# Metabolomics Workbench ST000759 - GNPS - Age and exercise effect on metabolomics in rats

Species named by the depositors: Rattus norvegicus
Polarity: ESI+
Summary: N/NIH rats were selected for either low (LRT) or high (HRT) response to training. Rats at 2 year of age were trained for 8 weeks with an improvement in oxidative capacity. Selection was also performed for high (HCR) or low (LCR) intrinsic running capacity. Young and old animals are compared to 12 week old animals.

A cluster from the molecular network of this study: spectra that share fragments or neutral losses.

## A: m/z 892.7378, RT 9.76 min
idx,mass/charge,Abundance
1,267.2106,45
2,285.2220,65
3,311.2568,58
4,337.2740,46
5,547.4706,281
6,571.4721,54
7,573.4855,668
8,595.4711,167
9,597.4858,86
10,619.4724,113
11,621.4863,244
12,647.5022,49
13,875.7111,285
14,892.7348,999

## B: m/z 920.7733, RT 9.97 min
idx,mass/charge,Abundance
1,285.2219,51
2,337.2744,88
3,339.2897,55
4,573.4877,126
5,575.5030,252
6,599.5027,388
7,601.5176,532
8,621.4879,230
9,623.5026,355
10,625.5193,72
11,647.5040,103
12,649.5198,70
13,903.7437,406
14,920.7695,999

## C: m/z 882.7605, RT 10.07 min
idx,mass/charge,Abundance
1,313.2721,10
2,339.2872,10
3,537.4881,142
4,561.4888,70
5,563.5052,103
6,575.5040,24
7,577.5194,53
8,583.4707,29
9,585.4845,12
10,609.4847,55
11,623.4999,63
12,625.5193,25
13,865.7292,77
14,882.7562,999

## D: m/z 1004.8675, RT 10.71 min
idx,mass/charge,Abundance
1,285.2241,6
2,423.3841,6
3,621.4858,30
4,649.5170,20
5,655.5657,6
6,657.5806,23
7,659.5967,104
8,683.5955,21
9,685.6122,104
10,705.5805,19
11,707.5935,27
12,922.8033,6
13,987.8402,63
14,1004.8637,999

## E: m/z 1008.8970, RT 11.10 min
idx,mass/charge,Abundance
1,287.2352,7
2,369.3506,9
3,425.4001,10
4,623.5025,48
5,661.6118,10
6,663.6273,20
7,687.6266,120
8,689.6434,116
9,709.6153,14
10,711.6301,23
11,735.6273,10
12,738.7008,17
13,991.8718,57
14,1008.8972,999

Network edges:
B = A +C2H4 (28.0355)
B = C +C3H2 (38.0128)
E = B +C6H16 (88.1238)
D = B +C6H12 (84.0942)

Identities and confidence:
B: [M+NH4]+ of TG 56:8, C59H98O6 (rule-based lipid annotation). Sum composition; the individual chains are not resolved.
A: Fragments: 875.7111 C57H95O6+, 621.4863 C41H65O4+, 619.4724 C41H63O4+, 595.4711 C39H63O4+, 573.4855 C37H65O4+, 547.4706 C35H63O4+. Lipid: TG 54:8 (C57H94O6, [M+NH4]+).
C: Fragments: 865.7292 C56H97O6+, 563.5052 C36H67O4+, 561.4888 C36H65O4+, 537.4881 C34H65O4+. triacylglycerol; TG 53:6; C56H96O6; [M+NH4]+.
E: [M+NH4]+ of TG 62:6, C65H114O6 (rule-based lipid annotation). Only the total of carbons and double bonds is known.
D: [M+NH4]+ of TG 62:8, C65H110O6 (rule-based lipid annotation).
